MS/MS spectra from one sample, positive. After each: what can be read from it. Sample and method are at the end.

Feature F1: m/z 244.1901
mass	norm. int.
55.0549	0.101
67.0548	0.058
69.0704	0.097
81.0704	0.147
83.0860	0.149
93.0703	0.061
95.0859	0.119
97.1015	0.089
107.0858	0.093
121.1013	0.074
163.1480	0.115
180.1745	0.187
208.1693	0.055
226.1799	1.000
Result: C13H26NO3+; most likely C13H25NO3 as [M+H]+. No structure assigned. Likely class: Fatty Acyls. (p = 0.99). Eluted at 155 s.
Peaks:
- 55.0549 = C4H7+
- 67.0548 = C5H7+
- 69.0704 = C5H9+
- 81.0704 = C6H9+
- 83.0860 = C6H11+
- 93.0703 = C7H9+
- 95.0859 = C7H11+
- 97.1015 = C7H13+
- 107.0858 = C8H11+
- 121.1013 = C9H13+
- 163.1480 = C12H19+ (CH7NO3 lost)
- 180.1745 = C12H22N+ (CH2O2 + H2O lost)
- 208.1693 = C13H22NO+ (2 H2O lost)
- 226.1799 = C13H24NO2+ (H2O lost)
Chance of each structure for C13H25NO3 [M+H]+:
- 13-amino-13-oxotridecanoic acid, NC(=O)CCCCCCCCCCCC(=O)O (in silico) (0.21)
- other (0.79)

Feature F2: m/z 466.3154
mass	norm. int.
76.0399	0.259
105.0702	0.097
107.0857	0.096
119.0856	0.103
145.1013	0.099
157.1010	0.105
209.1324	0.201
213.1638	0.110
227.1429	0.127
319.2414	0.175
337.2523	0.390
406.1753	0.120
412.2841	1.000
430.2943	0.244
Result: Neutral formula C26H43NO6 ([M+H]+); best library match glycocholic acid, SMILES C12CCC(C(C)CCC(=O)NCC(=O)O)C1(C)C(O)CC1C2C(O)CC2CC(O)CCC21C. Eluted at 155 s.
Peaks:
- 76.0399 = C2H6NO2+
- 105.0702 = C8H9+
- 107.0857 = C8H11+
- 119.0856 = C9H11+
- 145.1013 = C11H13+
- 157.1010 = C12H13+
- 209.1324 = C16H17+
- 213.1638 = C16H21+
- 227.1429 = C16H19O+
- 319.2414 = C24H31+
- 337.2523 = C24H33O+
- 412.2841 = C26H38NO3+ (3 H2O lost)
- 430.2943 = C26H40NO4+ (2 H2O lost)

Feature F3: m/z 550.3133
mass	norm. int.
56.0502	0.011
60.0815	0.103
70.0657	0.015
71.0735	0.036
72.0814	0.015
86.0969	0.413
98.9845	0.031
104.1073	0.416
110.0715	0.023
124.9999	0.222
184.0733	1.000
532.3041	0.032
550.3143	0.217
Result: Ion formula C26H49NO9P+; adduct and structure open. Likely class: Glycerophospholipids. (p = 0.93). Eluted at 158 s.
Peaks:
- 60.0815 = C3H10N+
- 86.0969 = C5H12N+
- 104.1073 = C5H14NO+
- 124.9999 = C2H6O4P+
- 184.0733 = C5H15NO4P+
- 550.3143 = C26H49NO9P+ (precursor)

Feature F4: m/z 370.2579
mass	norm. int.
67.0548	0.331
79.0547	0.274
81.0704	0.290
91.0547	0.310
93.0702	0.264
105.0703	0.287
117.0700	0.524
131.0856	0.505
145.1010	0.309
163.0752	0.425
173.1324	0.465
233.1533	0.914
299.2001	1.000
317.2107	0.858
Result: Prostaglandin E2, CCCCCC(O)C=CC1C(O)CC(=O)C1CC=CCCCC(=O)O or a close isomer (C20H32O5, [M+NH4]+). Likely class: Fatty Acyls. (p = 0.90). Eluted at 159 s.
Peaks:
- 67.0548 = C5H7+
- 79.0547 = C6H7+
- 81.0704 = C6H9+
- 91.0547 = C7H7+
- 93.0702 = C7H9+
- 105.0703 = C8H9+
- 117.0700 = C9H9+
- 131.0856 = C10H11+
- 145.1010 = C11H13+
- 163.0752 = C10H11O2+
- 173.1324 = C13H17+
- 299.2001 = C20H27O2+ (H9NO3 lost)
- 317.2107 = C20H29O3+ (2 H2O + NH3 lost)
Chance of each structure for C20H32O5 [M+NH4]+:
- Prostaglandin E2, CCCCCC(O)C=CC1C(O)CC(=O)C1CC=CCCCC(=O)O (0.34)
- PGI2, CCCCCC(O)C=CC1C(O)CC2OC(=CCCCC(=O)O)CC21 (0.06)
- CCCCCC=CCC(O)C=CC1C(=O)CC(O)C1CCCC(=O)O (0.06)
- CCCCC(O)CC=CC1C(O)CC(=O)C1CC=CCCCC(=O)O (0.04)
- CCCCCC(O)C=CC1C(O)CC2OCC(=CCCCC(=O)O)C21 (0.03)
- other (0.47)

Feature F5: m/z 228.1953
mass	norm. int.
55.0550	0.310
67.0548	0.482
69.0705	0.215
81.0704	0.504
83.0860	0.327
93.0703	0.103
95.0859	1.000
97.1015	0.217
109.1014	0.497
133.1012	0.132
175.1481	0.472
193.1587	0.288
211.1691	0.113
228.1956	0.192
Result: Ion formula C13H26NO2+; adduct and structure open. (p = 1.00). Eluted at 159 s.
Peaks:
- 55.0550 = C4H7+
- 67.0548 = C5H7+
- 69.0705 = C5H9+
- 81.0704 = C6H9+
- 83.0860 = C6H11+
- 93.0703 = C7H9+
- 95.0859 = C7H11+
- 97.1015 = C7H13+
- 109.1014 = C8H13+
- 133.1012 = C10H13+ (C3H13NO2 lost)
- 175.1481 = C13H19+ (2 H2O + NH3 lost)
- 193.1587 = C13H21O+ (H2O + NH3 lost)
- 211.1691 = C13H23O2+ (NH3 lost)
- 228.1956 = C13H26NO2+ (precursor)

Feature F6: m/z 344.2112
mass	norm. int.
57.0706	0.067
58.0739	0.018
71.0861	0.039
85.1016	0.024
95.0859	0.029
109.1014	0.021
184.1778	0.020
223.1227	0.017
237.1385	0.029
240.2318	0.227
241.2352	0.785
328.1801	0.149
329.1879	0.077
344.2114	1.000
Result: Unknown. Eluted at 159 s.

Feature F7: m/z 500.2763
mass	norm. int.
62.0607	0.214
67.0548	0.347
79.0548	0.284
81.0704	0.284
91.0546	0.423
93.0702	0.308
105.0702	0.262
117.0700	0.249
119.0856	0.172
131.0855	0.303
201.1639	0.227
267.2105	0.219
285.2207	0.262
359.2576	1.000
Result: [M+H]+ of LPE 20:5, C25H42NO7P (rule-based lipid annotation). Double-bond position and branching are not determined. Eluted at 161 s.
Peaks:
- 62.0607 = C2H8NO+
- 67.0548 = C5H7+
- 79.0548 = C6H7+
- 81.0704 = C6H9+
- 91.0546 = C7H7+
- 93.0702 = C7H9+
- 105.0702 = C8H9+
- 117.0700 = C9H9+
- 119.0856 = C9H11+
- 131.0855 = C10H11+
- 201.1639 = C15H21+
- 267.2105 = C20H27+
- 285.2207 = C20H29O+
- 359.2576 = C23H35O3+

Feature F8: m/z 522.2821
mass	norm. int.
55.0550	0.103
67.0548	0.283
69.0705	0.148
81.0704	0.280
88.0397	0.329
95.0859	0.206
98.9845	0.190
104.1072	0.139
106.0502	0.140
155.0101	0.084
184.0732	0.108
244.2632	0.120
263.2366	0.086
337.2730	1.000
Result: C24H45NO9P+; most likely C24H44NO9P as [M+H]+. No structure assigned. Likely class: Glycerophospholipids. (p = 0.93). Eluted at 161 s.
Peaks:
- 55.0550 = C4H7+
- 67.0548 = C5H7+
- 69.0705 = C5H9+
- 81.0704 = C6H9+
- 88.0397 = C3H6NO2+
- 95.0859 = C7H11+
- 98.9845 = H4O4P+
- 104.1072 = C5H14NO+
- 106.0502 = C3H8NO3+
- 155.0101 = C3H8O5P+
- 184.0732 = C5H15NO4P+
- 244.2632 = C15H34NO+
- 263.2366 = C18H31O+
- 337.2730 = C21H37O3+

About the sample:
Organism or sample type: Golden Syrian hamster
Acquired on: Q Exactive Plus
Method: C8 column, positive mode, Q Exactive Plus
Treatment: antibiotics
Material: spleen
Health: infected with Leishmania donovani
Title: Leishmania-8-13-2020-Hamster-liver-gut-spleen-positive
